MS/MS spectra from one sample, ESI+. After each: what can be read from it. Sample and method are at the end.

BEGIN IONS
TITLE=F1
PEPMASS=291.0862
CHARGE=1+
291.0861 64 C15H15O6+ precursor
207.0651 97 C11H11O4+ loss of C4H4O2
165.0545 173 C9H9O3+
161.0596 51 C10H9O2+
147.0439 178 C9H7O2+
140.0422 91
139.0389 999 C7H7O3+
124.0474 44
123.0442 501 C7H7O2+
END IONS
epicatechin, C15H14O6, [M+H]+, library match (level 2). SMILES Oc1cc(O)c2c(c1)OC(c1ccc(O)c(O)c1)C(O)C2 Ambiguous: 3`,4,4`,5,7-Pentahydroxyflavan (Oc1cc(O)c2c(c1)OC(c1ccc(O)c(O)c1)CC2O) fits too. tR 1.4 min.

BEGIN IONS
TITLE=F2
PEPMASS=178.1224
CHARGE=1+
178.1239 999 C11H16NO+ precursor
172.9522 69
161.0597 93
151.1117 65 C10H15O+ loss of HCN
151.0757 59
147.0440 276
137.0599 77
135.0821 51
133.1012 61 C10H13+ loss of CH3NO
133.0650 59 C9H9O+ loss of C2H7N
121.0662 50
120.0527 77
119.0858 72 C9H11+ loss of C2H5NO
119.0493 708 C8H7O+ loss of C3H9N
109.0662 59
105.0702 92 C8H9+ loss of C3H7NO
95.0497 67 C6H7O+ loss of C5H9N
91.0547 207 C7H7+ loss of C4H9NO
END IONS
Ion formula C11H16NO+; adduct and structure open. Estimated probability 0.94. tR 1.4 min.

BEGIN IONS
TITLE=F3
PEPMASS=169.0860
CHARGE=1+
169.0858 344 C9H13O3+ precursor
151.0753 549 C9H11O2+ loss of H2O
141.0546 999 C7H9O3+ loss of C2H4
133.0648 572 C9H9O+ loss of 2 H2O
125.0596 288 C7H9O2+ loss of C2H4O
124.0769 158
123.0806 880
111.0444 512 C6H7O2+ loss of C3H6O
109.0651 837 C7H9O+ loss of C2H4O2
109.0287 346 C6H5O2+ loss of C3H8O
105.0702 352 C8H9+ loss of CH2O2 + H2O
97.0650 156 C6H9O+ loss of C3H4O2
95.0860 392 C7H11+ loss of C2H2O3
95.0495 184 C6H7O+ loss of C3H6O2
93.0703 175 C7H9+ loss of C2H4O3
89.0714 155
81.0704 401 C6H9+ loss of C3H4O3
79.0548 187 C6H7+ loss of C3H6O3
END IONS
Ion formula C9H13O3+; adduct and structure open. Estimated probability 1.00. tR 1.3 min.

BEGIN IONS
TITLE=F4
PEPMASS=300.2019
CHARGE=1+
284.1831 85
283.1749 447 C12H27O7+ loss of NH3
198.1486 157 C11H20NO2+
195.1257 72
177.1122 188
134.0908 59
133.0860 657 C6H13O3+ (piece *CCOCCOCCO)
99.0454 60
89.0602 999 C4H9O2+ (piece *CCOCCO)
87.0446 98 C4H7O2+
END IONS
C12H26O7, seen as [M+NH4]+; assigned to Hexaethylene glycol, OCCOCCOCCOCCOCCOCCO. Likely class: Organooxygen compounds. Estimated probability 0.91. tR 1.3 min.
Structure candidates for C12H26O7 [M+NH4]+, most likely first: Hexaethylene glycol, OCCOCCOCCOCCOCCOCCO (0.91) | something else (0.09)

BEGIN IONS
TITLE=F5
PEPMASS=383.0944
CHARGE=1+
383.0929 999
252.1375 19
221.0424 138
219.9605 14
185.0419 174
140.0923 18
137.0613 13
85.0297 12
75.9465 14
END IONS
No confident match or formula. tR 1.1 min.

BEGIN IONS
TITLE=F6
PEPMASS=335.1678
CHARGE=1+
335.1671 999 C13H28NaO8+ precursor
319.1667 17
319.1299 17
304.1472 31
303.1414 345 C12H24NaO7+ loss of CH4O
301.1591 16
266.2206 16
139.0405 24
109.0660 22
99.0448 22 C5H7O2+
97.0297 16
93.0712 18
91.9242 15
87.0456 14
END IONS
Ion C13H28NaO8+, likely [M+Na]+ of C13H28O8; structure open. Likely class: Glycerolipids. Another ion of the same compound would help confirm this. Estimated probability 0.92. tR 1.4 min.

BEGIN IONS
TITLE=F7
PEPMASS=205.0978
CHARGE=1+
189.0739 147
188.0705 999 C11H10NO2+ loss of NH3
170.0599 44 C11H8NO+ loss of H2O + NH3
159.0916 79 C10H11N2+ loss of CH2O2
147.0634 77
146.0600 702 C9H8NO+ loss of C2H5NO
144.0808 125 C10H10N+ loss of CH3NO2
132.0808 45 C9H10N+ loss of C2H3NO2
118.0653 77 C8H8N+ loss of C3H5NO2
END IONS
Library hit: Tryptophan; C11H12N2O2; [M+H]+; C(=O)(O)C(N)Cc1c[nH]c2ccccc12. The isomer O=C(O)CNCc1c[nH]c2ccccc12 fits about as well. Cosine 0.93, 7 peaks. tR 1.1 min.

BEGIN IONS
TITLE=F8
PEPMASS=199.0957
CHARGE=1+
199.0944 281 C10H15O4+ precursor
183.1018 344
181.0858 999 C10H13O3+ loss of H2O
163.0751 225 C10H11O2+ loss of 2 H2O
155.0703 222 C8H11O3+ loss of C2H4O
153.0909 278 C9H13O2+ loss of CH2O2
140.0467 652 C7H8O3+•
139.0752 271 C8H11O2+ loss of C2H4O2
135.0805 360
128.9510 249
123.0807 398
121.0663 225
109.0650 214 C7H9O+ loss of C3H6O3
99.0444 587 C5H7O2+
97.0652 265 C6H9O+
95.0860 208 C7H11+
95.0496 811 C6H7O+
93.0703 406 C7H9+
END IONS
Ion C10H15O4+, likely [M+H]+ of C10H14O4; structure open. Estimated probability 0.94. tR 1.3 min.

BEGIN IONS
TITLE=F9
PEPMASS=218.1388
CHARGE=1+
194.9434 134
184.1049 120
183.1015 999 C10H15O3+ loss of H2O + NH3
165.0909 245 C10H13O2+ loss of 2 H2O + NH3
155.1065 128 C9H15O2+ loss of CH5NO2
141.0910 52 C8H13O2+ loss of C2H7NO2
137.0977 82
127.1120 48 C8H15O+ loss of C2H5NO3
127.0754 62 C7H11O2+ loss of C3H9NO2
125.0598 42 C7H9O2+ loss of C3H11NO2
123.0820 71
100.1125 46
99.0445 291 C5H7O2+
95.0859 40 C7H11+
93.0702 45 C7H9+
87.0446 74 C4H7O2+
END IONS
Ion C10H20NO4+, likely [M+NH4]+ of C10H16O4; structure open. Estimated probability 0.98. tR 1.4 min.
Structure candidates for C10H16O4 [M+NH4]+, most likely first: 6,9-dioxo-decanoic acid, CC(=O)CCC(=O)CCCCC(=O)O (0.18) | something else (0.82)

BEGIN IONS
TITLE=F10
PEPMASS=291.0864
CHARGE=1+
291.0867 60 C15H15O6+ precursor
259.1150 46
207.0651 96 C11H11O4+ loss of C4H4O2
165.0546 159 C9H9O3+
161.0597 57 C10H9O2+
147.0439 193 C9H7O2+
140.0423 79
139.0389 999 C7H7O3+
124.0475 50
123.0442 498 C7H7O2+
END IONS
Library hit: epicatechin; C15H14O6; [M+H]+; Oc1cc(O)c2c(c1)OC(c1ccc(O)c(O)c1)C(O)C2. The spectrum does not separate it from 3`,4,4`,5,7-Pentahydroxyflavan (Oc1cc(O)c2c(c1)OC(c1ccc(O)c(O)c1)CC2O). tR 1.3 min.

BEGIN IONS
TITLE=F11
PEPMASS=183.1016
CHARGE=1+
183.1012 409 C10H15O3+ precursor
165.0909 636 C10H13O2+ loss of H2O
155.1065 191 C9H15O2+ loss of CO
154.0623 191 C8H10O3+•
153.0545 648 C8H9O3+ loss of C2H6
147.0803 180 C10H11O+ loss of 2 H2O
137.0960 449 C9H13O+ loss of CH2O2
131.9742 126
125.0598 999 C7H9O2+ loss of C3H6O
123.0806 739
119.0857 160 C9H11+ loss of CH2O2 + H2O
113.9639 267
99.0444 426 C5H7O2+ loss of C5H8O
97.0652 307 C6H9O+ loss of C4H6O2
95.0859 285 C7H11+ loss of C3H4O3
95.0496 125 C6H7O+ loss of C4H8O2
93.0703 270 C7H9+ loss of C3H6O3
81.0704 129 C6H9+
END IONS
Ion formula C10H15O3+; adduct and structure open. Estimated probability 1.00. tR 1.4 min.

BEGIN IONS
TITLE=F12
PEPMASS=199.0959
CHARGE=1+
199.0977 206 C10H15O4+ precursor
183.1017 289
181.0858 999 C10H13O3+ loss of H2O
165.0909 204
163.0753 189 C10H11O2+ loss of 2 H2O
155.1086 170
153.0908 211 C9H13O2+ loss of CH2O2
140.0468 371 C7H8O3+•
139.0754 231 C8H11O2+ loss of C2H4O2
135.0804 259
128.9509 176
123.0807 198
121.0650 242 C8H9O+ loss of C2H6O3
99.0445 611 C5H7O2+
97.0652 231 C6H9O+
95.0860 170 C7H11+
95.0496 571 C6H7O+
93.0704 269 C7H9+
END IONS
Ion C10H15O4+, likely [M+H]+ of C10H14O4; structure open. Estimated probability 0.94. tR 1.4 min.

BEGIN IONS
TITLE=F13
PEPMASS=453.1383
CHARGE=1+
291.0858 144 C15H15O6+
165.0544 183 C9H9O3+
147.0440 120 C9H7O2+
140.0434 56
139.0389 999 C7H7O3+
123.0442 472 C7H7O2+
85.0289 120 C4H5O2+
END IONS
Ion C21H25O11+, likely [M+H]+ of C21H24O11; structure open. Estimated probability 0.99. tR 1.4 min.
Structure candidates for C21H24O11 [M+H]+, most likely first: Catechin 7-O-glucopyranoside, OCC1OC(Oc2cc(O)c3c(c2)OC(c2ccc(O)c(O)c2)C(O)C3)C(O)C(O)C1O (0.50) | Catechin-5-O-glucoside, OCC1OC(Oc2cc(O)cc3c2CC(O)C(c2ccc(O)c(O)c2)O3)C(O)C(O)C1O (0.17) | Catechin 4'-O-glucopyranoside, OCC1OC(Oc2ccc(C3Oc4cc(O)cc(O)c4CC3O)cc2O)C(O)C(O)C1O (0.07) | Catechin 3'-glucoside, OCC1OC(Oc2cc(C3Oc4cc(O)cc(O)c4CC3O)ccc2O)C(O)C(O)C1O (0.05) | something else (0.21)

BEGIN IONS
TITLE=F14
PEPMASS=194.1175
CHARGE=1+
194.1174 999 C11H16NO2+ precursor
177.0910 89 C11H13O2+ loss of NH3
172.9549 65
170.9732 109
152.1087 90
151.0756 77 C9H11O2+ loss of C2H5N
149.0981 109
149.0597 73 C9H9O2+ loss of C2H7N
135.0804 204
135.0441 451 C8H7O2+ loss of C3H9N
133.1012 75 C10H13+ loss of CH3NO2
131.0857 85 C10H11+ loss of CH5NO2
125.0601 72 C7H9O2+ loss of C4H7N
118.0465 107
107.0858 138 C8H11+ loss of C3H5NO2
107.0508 92
93.0703 102 C7H9+
89.0602 281
END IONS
Ion formula C11H16NO2+; adduct and structure open. Estimated probability 1.00. tR 1.0 min.

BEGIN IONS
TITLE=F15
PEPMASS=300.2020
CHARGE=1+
284.1828 67
283.1750 496 C12H27O7+ loss of NH3
241.1041 112
239.1526 61
199.0653 44
198.1486 144 C11H20NO2+
195.1239 41 C8H19O5+ (piece *OCCOCCOCCOCCO)
177.1121 188
133.0859 565 C6H13O3+ (piece *CCOCCOCCO)
125.0967 43 C8H13O+
114.0928 64
95.0503 50
89.0602 999 C4H9O2+ (piece *CCOCCO)
87.0453 57
END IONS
C12H26O7, seen as [M+NH4]+; assigned to Hexaethylene glycol, OCCOCCOCCOCCOCCOCCO. Likely class: Organooxygen compounds. Estimated probability 0.90. tR 1.0 min.
Structure candidates for C12H26O7 [M+NH4]+, most likely first: Hexaethylene glycol, OCCOCCOCCOCCOCCOCCO (0.90) | something else (0.10)

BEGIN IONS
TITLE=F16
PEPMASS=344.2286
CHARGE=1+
327.2005 356 C14H31O8+ loss of NH3
327.0890 74
263.1518 128
193.0494 544
182.0543 125
181.0517 195
177.1142 133 C11H15NO+•
175.0965 389 C8H15O4+
165.0546 280 C9H9O3+
163.0411 138
147.0452 64
133.0860 574 C6H13O3+
123.0442 363 C7H7O2+
105.0345 74 C7H5O+
102.0917 351
95.0503 77
89.0602 999 C4H9O2+
87.0446 916 C4H7O2+
END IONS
Ion formula C14H34NO8+; adduct and structure open. Estimated probability 1.00. tR 1.2 min.

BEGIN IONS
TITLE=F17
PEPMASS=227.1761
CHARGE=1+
227.1756 68 C12H23N2O2+ precursor
123.0806 56
116.0707 47 C5H10NO2+
115.0949 86
114.0916 999 C6H12NO+
100.1125 144 C6H14N+
END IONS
Ion formula C12H23N2O2+; adduct and structure open. Estimated probability 0.92. tR 1.2 min.

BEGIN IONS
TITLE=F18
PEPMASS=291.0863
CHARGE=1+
291.0883 61 C15H15O6+ precursor
259.1144 88
207.0653 100 C11H11O4+ loss of C4H4O2
165.0546 163 C9H9O3+
161.0618 53
147.0440 196 C9H7O2+
140.0424 81
139.0390 999 C7H7O3+
124.0475 54
123.0442 548 C7H7O2+
END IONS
[M+H]+, C15H14O6, Oc1cc(O)c2c(c1)OC(c1ccc(O)c(O)c1)C(O)C2, epicatechin [level 2] The spectrum does not separate it from 3`,4,4`,5,7-Pentahydroxyflavan (Oc1cc(O)c2c(c1)OC(c1ccc(O)c(O)c1)CC2O). Compound class: Phenylpropanoids and polyketides / Flavonoids. tR 1.2 min.

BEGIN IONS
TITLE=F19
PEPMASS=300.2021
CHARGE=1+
284.1836 96
283.1750 504 C12H27O7+ loss of NH3
239.1497 43 C10H23O6+ loss of C2H7NO
198.1488 278 C11H20NO2+
177.1119 179
133.0861 583 C6H13O3+
99.0453 79
95.0498 44 C6H7O+
90.0644 61
89.0602 999 C4H9O2+
87.0446 105 C4H7O2+
END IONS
Ion formula C12H30NO7+; adduct and structure open. Likely class: Organooxygen compounds. Estimated probability 1.00. tR 1.2 min.

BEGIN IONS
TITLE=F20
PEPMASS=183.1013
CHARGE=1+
183.1008 569 C10H15O3+ precursor
165.0909 734 C10H13O2+ loss of H2O
155.1064 220 C9H15O2+ loss of CO
154.0623 172 C8H10O3+•
153.0545 586 C8H9O3+ loss of C2H6
147.0803 233 C10H11O+ loss of 2 H2O
137.0960 475 C9H13O+ loss of CH2O2
131.9742 176
125.0598 999 C7H9O2+ loss of C3H6O
123.0805 776
119.0856 167 C9H11+ loss of CH2O2 + H2O
113.9639 404
99.0444 523 C5H7O2+ loss of C5H8O
97.0652 335 C6H9O+ loss of C4H6O2
95.0859 337 C7H11+ loss of C3H4O3
95.0496 176 C6H7O+ loss of C4H8O2
93.0703 315 C7H9+ loss of C3H6O3
81.0705 138 C6H9+
END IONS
Ion formula C10H15O3+; adduct and structure open. Estimated probability 1.00. tR 1.3 min.

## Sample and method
Listed for the study as a whole: Homo sapiens, environmental samples
Acquired on: Orbitrap (Q-Exactive)
Preparation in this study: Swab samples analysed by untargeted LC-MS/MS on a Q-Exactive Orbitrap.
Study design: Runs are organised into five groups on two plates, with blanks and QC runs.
Material: swab
MassIVE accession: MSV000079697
